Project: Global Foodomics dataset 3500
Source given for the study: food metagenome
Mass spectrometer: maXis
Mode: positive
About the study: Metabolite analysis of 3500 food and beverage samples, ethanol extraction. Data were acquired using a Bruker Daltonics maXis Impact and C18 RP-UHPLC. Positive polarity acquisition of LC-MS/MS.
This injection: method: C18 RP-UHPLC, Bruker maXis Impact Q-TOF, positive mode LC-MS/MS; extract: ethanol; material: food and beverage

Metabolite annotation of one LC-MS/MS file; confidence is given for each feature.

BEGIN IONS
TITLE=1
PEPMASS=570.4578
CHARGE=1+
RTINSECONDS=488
372.2267 7
371.2277 70 C16H35O9+
327.1999 8
283.1746 4 C12H27O7+
265.1674 5
239.1457 5
221.1385 9 C10H21O5+
177.1124 45 C8H17O4+
134.0909 10
133.0859 100 C6H13O3+
89.0603 54 C4H9O2+
END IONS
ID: Ion C29H64NO9+, likely [M+NH4]+ of C29H60O9; structure open. Class: Organooxygen compounds. Confidence 0.94.
Possible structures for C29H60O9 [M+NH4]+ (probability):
- CCCCCCCCCCCC(C)OCCOCCOCCOCCOCCOCCOCCOCCO: 0.26
- CCCCCCCCCCCCCOCCOCCOCCOCCOCCOCCOCCOCCO: 0.14
- CCCCCCCCCCC(CC)OCCOCCOCCOCCOCCOCCOCCOCCO (in silico): 0.04
- CCCCCCC(CCCCCC)OCCOCCOCCOCCOCCOCCOCCOCCO (in silico): 0.03
- none of these: 0.53

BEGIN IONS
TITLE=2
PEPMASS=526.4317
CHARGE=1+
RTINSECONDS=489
328.2049 13
327.2019 63 C14H31O8+
284.1754 6
283.1782 5
239.1514 7
221.1374 15
178.1149 4
177.1131 32
151.0995 4
134.0882 13
133.0855 100
89.0603 59
END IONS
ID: Ion C27H60NO8+, likely [M+NH4]+ of C27H56O8; structure open. Class: Organooxygen compounds. Confidence 0.97.
Possible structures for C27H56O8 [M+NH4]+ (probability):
- CCCCCCCCCCCCCOCCOCCOCCOCCOCCOCCOCCO: 0.19
- CCCCCCCCCCCC(C)OCCOCCOCCOCCOCCOCCOCCO (in silico): 0.10
- none of these: 0.71

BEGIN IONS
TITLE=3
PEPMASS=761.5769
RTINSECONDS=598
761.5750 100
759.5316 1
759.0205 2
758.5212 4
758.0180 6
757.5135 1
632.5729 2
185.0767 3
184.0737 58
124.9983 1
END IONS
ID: No annotation.

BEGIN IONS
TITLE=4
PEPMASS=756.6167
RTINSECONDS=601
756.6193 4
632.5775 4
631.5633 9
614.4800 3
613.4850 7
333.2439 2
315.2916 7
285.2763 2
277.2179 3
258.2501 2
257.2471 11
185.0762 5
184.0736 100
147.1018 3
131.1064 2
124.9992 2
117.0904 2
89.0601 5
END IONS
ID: Not annotated.

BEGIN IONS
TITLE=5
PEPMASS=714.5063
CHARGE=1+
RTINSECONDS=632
711.4307 3
575.4966 11
574.4911 44
573.4883 100 C37H65O4+
337.2728 4
311.2585 3
306.2805 6 C20H36NO+
280.2643 2
263.2357 7
237.2225 5 C16H29O+
137.1324 2
135.1167 2
123.1175 3
121.1021 2
109.1003 2
97.1016 2
95.0856 3
81.0715 2
END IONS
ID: phosphatidylethanolamine; PE 34:3; C39H72NO8P; [M+H]+.

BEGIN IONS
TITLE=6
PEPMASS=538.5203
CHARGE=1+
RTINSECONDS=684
536.6172 2
536.3206 4
535.3243 9
520.5099 4 C34H66NO2+ (H2O lost)
426.7948 4
415.8073 2
381.8068 2
336.7991 3
283.2818 6
282.2797 26 C18H36NO+
281.2929 2
266.2732 2
265.2718 25
264.2695 100 C18H34N+
264.2268 5
253.2753 3
252.2703 16 C17H34N+
203.0524 2
END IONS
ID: ceramide; Cer 18:1;O2/16:0; C34H67NO3; [M+H]+.

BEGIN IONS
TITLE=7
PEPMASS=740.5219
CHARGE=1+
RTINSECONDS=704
737.4890 5
737.2921 6
737.0847 5
736.8876 5
601.5085 14
600.5057 47
599.5034 100 C39H67O4+
577.4450 4
337.2753 7 C21H37O3+
306.2788 12 C20H36NO+
263.2356 12
124.0803 4
109.1003 5
95.0848 5 C7H11+
END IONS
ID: [M+H]+ of PE 36:4, C41H74NO8P (rule-based lipid annotation).

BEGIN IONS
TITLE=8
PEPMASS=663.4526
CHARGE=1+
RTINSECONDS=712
663.4523 19 precursor
651.4387 3
609.4022 4
608.3913 17
607.3922 49 C38H56O4P+ (C4H8 lost)
604.4575 3
603.4689 6
553.3410 6
552.3279 30
551.3293 83 C34H48O4P+
496.2697 35
495.2658 100 C30H40O4P+
440.2066 7
439.2024 43 C26H32O4P+
409.2713 3
383.1375 5
END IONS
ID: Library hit: Tris(2,4-di-tert-butylphenyl)phosphate; C42H63O4P; [M+H]+; CC(C)(C)c1ccc(OP(=O)(Oc2ccc(C(C)(C)C)cc2C(C)(C)C)Oc2ccc(C(C)(C)C)cc2C(C)(C)C)c(C(C)(C)C)c1. Compound class: Organic phosphoric acids and derivatives.
